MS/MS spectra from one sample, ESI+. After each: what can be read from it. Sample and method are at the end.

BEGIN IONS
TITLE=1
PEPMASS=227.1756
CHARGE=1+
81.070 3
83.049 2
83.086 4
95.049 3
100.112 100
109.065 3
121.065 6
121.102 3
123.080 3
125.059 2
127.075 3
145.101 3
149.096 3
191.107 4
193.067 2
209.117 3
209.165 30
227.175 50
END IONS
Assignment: Main product ions: 209.165 C12H21N2O+, 121.065 C8H9O+, 100.112 C6H14N+, 83.086 C6H11+. The ion is C12H23N2O2+. Estimated probability 1.00. Retention time: 4.1 min.

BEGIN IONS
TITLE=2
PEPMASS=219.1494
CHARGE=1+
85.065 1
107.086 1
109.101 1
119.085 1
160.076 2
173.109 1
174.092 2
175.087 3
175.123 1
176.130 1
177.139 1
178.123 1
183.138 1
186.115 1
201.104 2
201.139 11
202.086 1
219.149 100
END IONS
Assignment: Main product ions: 201.139 C13H17N2+, 175.087 C10H11N2O+, 160.076 C10H10NO+. Ion C13H19N2O+, likely [M+H]+ of C13H18N2O; structure open. Estimated probability 0.75. Retention time: 3.7 min.

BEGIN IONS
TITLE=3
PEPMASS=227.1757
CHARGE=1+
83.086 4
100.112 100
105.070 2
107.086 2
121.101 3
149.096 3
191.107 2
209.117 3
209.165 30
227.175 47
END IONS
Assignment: Peaks explained: 209.165 C12H21N2O+, 100.112 C6H14N+. The ion is C12H23N2O2+. Estimated probability 1.00. Retention time: 3.9 min.

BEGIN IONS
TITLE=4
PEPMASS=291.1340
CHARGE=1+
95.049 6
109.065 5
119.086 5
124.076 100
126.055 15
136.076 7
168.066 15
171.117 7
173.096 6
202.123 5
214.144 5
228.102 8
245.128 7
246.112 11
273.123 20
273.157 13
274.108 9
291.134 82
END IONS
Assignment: Assigned ions: 274.108 C15H16NO4+, 273.123 C15H17N2O3+, 246.112 C14H16NO3+, 168.066 C8H10NO3+, 126.055 C6H8NO2+, 124.076 C7H10NO+. The ion is C15H19N2O4+. Estimated probability 0.99. Retention time: 4.2 min.

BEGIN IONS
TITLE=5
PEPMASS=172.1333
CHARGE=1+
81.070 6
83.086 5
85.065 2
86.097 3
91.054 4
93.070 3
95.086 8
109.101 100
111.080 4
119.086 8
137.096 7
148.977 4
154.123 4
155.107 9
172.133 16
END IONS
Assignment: Main product ions: 155.107 C9H15O2+, 109.101 C8H13+. Ion C9H18NO2+, likely [M+NH4]+ of C9H14O2; structure open. Estimated probability 0.83. Retention time: 4.2 min.

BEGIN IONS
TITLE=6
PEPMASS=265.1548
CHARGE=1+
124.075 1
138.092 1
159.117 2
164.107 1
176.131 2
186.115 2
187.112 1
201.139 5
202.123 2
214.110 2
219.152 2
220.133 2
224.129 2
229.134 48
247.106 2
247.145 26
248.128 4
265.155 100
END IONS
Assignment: Fragments: 248.128 C14H18NO3+, 247.145 C14H19N2O2+, 229.134 C14H17N2O+, 201.139 C13H17N2+. The ion is C14H21N2O3+. Estimated probability 0.99. Retention time: 3.7 min.

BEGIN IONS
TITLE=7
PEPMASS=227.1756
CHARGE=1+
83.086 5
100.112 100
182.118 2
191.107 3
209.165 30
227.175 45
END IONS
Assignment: Main product ions: 209.165 C12H21N2O+, 100.112 C6H14N+, 83.086 C6H11+. The ion is C12H23N2O2+. Estimated probability 1.00. Retention time: 3.8 min.

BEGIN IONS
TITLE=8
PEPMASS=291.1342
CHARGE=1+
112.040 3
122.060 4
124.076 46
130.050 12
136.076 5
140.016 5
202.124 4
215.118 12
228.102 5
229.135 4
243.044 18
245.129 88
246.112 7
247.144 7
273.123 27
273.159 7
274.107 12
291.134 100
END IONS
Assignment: Fragments: 274.107 C15H16NO4+, 273.123 C15H17N2O3+, 245.129 C14H17N2O2+, 215.118 C13H15N2O+, 130.050 C5H8NO3+, 124.076 C7H10NO+. The ion is C15H19N2O4+. Estimated probability 1.00. Retention time: 4.0 min.

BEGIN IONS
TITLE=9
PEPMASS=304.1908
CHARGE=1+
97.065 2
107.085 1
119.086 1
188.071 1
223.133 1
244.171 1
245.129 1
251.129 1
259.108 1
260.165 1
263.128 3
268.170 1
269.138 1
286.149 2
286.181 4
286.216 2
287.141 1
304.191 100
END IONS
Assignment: Assigned ions: 286.181 C18H24NO2+, 119.086 C9H11+, 97.065 C6H9O+. The ion is C18H26NO3+. Estimated probability 0.90. Retention time: 3.8 min.

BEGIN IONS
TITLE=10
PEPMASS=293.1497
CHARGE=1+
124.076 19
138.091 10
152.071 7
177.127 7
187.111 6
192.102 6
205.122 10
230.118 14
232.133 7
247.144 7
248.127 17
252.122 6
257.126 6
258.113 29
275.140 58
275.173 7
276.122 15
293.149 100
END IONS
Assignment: Main product ions: 275.140 C15H19N2O3+, 258.113 C15H16NO3+, 124.076 C7H10NO+. The ion is C15H21N2O4+. Estimated probability 0.99. Retention time: 4.2 min.
Possible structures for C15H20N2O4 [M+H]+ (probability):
Bripiodionen, CC(C)C1OC(=C2C(=O)C(CC(N)=O)N=C2O)C=CC1C (0.18)
Epiderstatin, CC1CC(C)C(O)=NC1=CC(=O)CC1CC(=O)N=C(O)C1 (0.12)
CC1CC(C)C(O)=C(C(=N)CC2CC(=O)NC(=O)C2)C1=O (0.03)
not listed (0.67)

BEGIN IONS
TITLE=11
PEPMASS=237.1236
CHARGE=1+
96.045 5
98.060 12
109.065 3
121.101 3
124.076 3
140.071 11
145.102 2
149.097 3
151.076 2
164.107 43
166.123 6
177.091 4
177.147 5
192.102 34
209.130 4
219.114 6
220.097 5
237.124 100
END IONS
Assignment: Assigned ions: 192.102 C11H14NO2+, 164.107 C10H14NO+. The ion is C12H17N2O3+. Estimated probability 1.00. Retention time: 4.0 min.

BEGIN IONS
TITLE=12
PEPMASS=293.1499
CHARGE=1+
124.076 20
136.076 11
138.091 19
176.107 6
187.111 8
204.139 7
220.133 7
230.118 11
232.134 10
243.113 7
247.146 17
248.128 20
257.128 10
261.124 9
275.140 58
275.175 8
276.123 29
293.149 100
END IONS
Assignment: Fragments: 276.123 C15H18NO4+, 275.140 C15H19N2O3+, 248.128 C14H18NO3+, 124.076 C7H10NO+. The ion is C15H21N2O4+. Estimated probability 0.97. Retention time: 4.1 min.

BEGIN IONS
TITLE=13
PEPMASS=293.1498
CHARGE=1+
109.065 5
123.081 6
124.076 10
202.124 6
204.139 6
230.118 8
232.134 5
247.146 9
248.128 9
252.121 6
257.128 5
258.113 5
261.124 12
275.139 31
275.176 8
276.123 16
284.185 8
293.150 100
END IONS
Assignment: Main product ions: 276.123 C15H18NO4+, 275.139 C15H19N2O3+, 261.124 C14H17N2O3+, 248.128 C14H18NO3+, 230.118 C14H16NO2+, 124.076 C7H10NO+. The ion is C15H21N2O4+. Estimated probability 1.00. Retention time: 3.9 min.
Possible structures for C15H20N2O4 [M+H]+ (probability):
Bripiodionen, CC(C)C1OC(=C2C(=O)C(CC(N)=O)N=C2O)C=CC1C (0.08)
Epiderstatin, CC1CC(C)C(O)=NC1=CC(=O)CC1CC(=O)N=C(O)C1 (0.04)
not listed (0.88)

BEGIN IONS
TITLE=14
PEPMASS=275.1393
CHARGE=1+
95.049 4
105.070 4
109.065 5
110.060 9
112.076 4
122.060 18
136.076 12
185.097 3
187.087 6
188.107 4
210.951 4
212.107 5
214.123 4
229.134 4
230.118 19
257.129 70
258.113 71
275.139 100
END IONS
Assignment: Fragment formulas: 258.113 C15H16NO3+, 257.129 C15H17N2O2+, 230.118 C14H16NO2+. The ion is C15H19N2O3+. Estimated probability 0.99. Retention time: 4.1 min.

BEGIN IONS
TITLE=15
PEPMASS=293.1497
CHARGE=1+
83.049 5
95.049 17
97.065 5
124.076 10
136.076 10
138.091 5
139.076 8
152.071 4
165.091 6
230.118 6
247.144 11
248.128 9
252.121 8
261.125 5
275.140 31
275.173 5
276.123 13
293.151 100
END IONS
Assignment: Assigned ions: 276.123 C15H18NO4+, 275.140 C15H19N2O3+, 247.144 C14H19N2O2+, 136.076 C8H10NO+, 124.076 C7H10NO+, 95.049 C6H7O+. The ion is C15H21N2O4+. Estimated probability 1.00. Retention time: 3.8 min.
Possible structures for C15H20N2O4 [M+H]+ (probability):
Bripiodionen, CC(C)C1OC(=C2C(=O)C(CC(N)=O)N=C2O)C=CC1C (0.08)
Epiderstatin, CC1CC(C)C(O)=NC1=CC(=O)CC1CC(=O)N=C(O)C1 (0.04)
not listed (0.88)

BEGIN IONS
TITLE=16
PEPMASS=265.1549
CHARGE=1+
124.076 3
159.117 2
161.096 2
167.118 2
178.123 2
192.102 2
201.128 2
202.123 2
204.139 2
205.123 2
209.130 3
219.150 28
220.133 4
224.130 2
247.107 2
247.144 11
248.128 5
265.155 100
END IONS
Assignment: Assigned ions: 248.128 C14H18NO3+, 247.144 C14H19N2O2+, 219.150 C13H19N2O+. The ion is C14H21N2O3+. Estimated probability 0.99. Retention time: 3.9 min.

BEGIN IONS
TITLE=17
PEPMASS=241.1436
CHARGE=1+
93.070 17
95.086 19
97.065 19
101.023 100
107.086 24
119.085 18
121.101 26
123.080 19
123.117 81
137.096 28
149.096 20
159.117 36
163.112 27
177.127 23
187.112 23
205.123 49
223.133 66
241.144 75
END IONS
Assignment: Ion C13H21O4+, likely [M+H]+ of C13H20O4; structure open. Estimated probability 0.91. Retention time: 4.2 min.

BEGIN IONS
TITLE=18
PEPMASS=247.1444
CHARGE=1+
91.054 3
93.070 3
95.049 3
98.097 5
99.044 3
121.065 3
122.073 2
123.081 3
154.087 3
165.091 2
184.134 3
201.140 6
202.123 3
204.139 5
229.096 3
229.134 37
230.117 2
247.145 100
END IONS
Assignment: Peaks explained: 229.134 C14H17N2O+, 204.139 C13H18NO+, 121.065 C8H9O+, 98.097 C6H12N+, 93.070 C7H9+, 91.054 C7H7+. The ion is C14H19N2O2+. Estimated probability 0.91. Retention time: 4.0 min.

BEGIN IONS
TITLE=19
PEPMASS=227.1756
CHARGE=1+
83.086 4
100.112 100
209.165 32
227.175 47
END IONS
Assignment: Peaks explained: 209.165 C12H21N2O+, 100.112 C6H14N+. The ion is C12H23N2O2+. Estimated probability 1.00. Retention time: 3.7 min.

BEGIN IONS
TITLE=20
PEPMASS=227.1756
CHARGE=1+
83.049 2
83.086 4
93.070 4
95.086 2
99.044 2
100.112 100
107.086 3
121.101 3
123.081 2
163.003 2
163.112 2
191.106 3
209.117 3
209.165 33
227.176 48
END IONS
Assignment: Peaks explained: 209.165 C12H21N2O+, 100.112 C6H14N+, 83.086 C6H11+. The ion is C12H23N2O2+. Estimated probability 1.00. Retention time: 4.2 min.

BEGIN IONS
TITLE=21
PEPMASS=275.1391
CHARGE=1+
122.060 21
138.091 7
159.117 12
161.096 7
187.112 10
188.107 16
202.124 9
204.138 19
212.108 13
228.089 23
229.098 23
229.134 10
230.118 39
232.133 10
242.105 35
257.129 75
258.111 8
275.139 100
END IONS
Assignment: Peaks explained: 257.129 C15H17N2O2+, 230.118 C14H16NO2+, 229.098 C13H13N2O2+, 122.060 C7H8NO+. The ion is C15H19N2O3+. Estimated probability 0.99. Retention time: 4.3 min.

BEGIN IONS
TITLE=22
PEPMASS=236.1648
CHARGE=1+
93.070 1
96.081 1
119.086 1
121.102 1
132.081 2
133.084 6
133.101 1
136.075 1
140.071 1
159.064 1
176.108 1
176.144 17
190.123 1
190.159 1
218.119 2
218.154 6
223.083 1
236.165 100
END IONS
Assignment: Fragments: 218.154 C14H20NO+, 176.144 C12H18N+, 140.071 C7H10NO2+, 132.081 C9H10N+. The ion is C14H22NO2+. Estimated probability 0.99. Retention time: 4.1 min.

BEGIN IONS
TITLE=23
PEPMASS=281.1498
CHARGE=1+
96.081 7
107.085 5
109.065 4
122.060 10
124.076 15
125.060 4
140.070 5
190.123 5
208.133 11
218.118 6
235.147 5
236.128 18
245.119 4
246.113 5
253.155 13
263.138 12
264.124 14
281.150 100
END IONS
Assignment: Fragment formulas: 264.124 C14H18NO4+, 236.128 C13H18NO3+, 124.076 C7H10NO+. The ion is C14H21N2O4+. Estimated probability 0.91. Retention time: 3.8 min.

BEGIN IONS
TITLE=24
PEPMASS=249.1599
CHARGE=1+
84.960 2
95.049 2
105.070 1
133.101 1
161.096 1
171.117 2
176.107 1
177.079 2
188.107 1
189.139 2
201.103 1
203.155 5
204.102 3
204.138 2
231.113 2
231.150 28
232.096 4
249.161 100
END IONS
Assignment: Assigned ions: 231.150 C14H19N2O+, 204.138 C13H18NO+, 204.102 C12H14NO2+, 203.155 C13H19N2+, 189.139 C12H17N2+, 95.049 C6H7O+. The ion is C14H21N2O2+. Estimated probability 0.99. Retention time: 4.2 min.

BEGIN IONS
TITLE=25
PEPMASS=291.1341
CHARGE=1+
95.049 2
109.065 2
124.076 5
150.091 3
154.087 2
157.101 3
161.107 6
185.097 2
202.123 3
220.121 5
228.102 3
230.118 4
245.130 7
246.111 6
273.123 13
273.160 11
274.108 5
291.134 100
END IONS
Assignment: Fragments: 274.108 C15H16NO4+, 273.123 C15H17N2O3+, 230.118 C14H16NO2+, 202.123 C13H16NO+, 161.107 C10H13N2+, 124.076 C7H10NO+. The ion is C15H19N2O4+. Estimated probability 0.98. Retention time: 3.7 min.

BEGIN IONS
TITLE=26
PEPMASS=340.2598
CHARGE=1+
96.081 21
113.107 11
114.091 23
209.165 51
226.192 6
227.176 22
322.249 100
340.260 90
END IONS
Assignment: Fragments: 322.249 C18H32N3O2+, 209.165 C12H21N2O+. The ion is C18H34N3O3+. Likely class: Lactams. Estimated probability 0.99. Retention time: 3.8 min.

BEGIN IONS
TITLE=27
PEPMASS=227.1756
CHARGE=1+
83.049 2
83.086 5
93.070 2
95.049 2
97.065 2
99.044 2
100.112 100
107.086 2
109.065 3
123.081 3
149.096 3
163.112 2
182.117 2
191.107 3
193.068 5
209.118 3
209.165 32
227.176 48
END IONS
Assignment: Main product ions: 209.165 C12H21N2O+, 100.112 C6H14N+, 83.086 C6H11+. The ion is C12H23N2O2+. Estimated probability 1.00. Retention time: 4.0 min.

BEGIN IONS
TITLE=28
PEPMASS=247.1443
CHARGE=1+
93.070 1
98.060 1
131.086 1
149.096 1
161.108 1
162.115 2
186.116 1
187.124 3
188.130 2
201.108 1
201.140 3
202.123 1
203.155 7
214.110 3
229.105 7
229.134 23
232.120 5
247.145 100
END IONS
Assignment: Assigned ions: 229.134 C14H17N2O+, 203.155 C13H19N2+. The ion is C14H19N2O2+. Estimated probability 0.98. Retention time: 3.8 min.

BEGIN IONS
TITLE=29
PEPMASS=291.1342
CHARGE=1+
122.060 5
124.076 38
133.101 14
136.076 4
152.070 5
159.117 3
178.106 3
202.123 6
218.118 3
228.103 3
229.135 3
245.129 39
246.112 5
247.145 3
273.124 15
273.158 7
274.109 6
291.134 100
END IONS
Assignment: The ion is C15H19N2O4+. Estimated probability 0.99. Retention time: 3.9 min.

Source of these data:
Source given for the study: environmental samples
Acquired on: Q Exactive
Study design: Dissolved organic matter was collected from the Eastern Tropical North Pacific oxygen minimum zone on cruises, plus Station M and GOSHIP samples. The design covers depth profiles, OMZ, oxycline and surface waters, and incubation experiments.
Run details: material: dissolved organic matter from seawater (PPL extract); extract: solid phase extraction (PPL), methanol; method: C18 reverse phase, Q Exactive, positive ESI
Data set: Lab ETNP 2017 and 2018
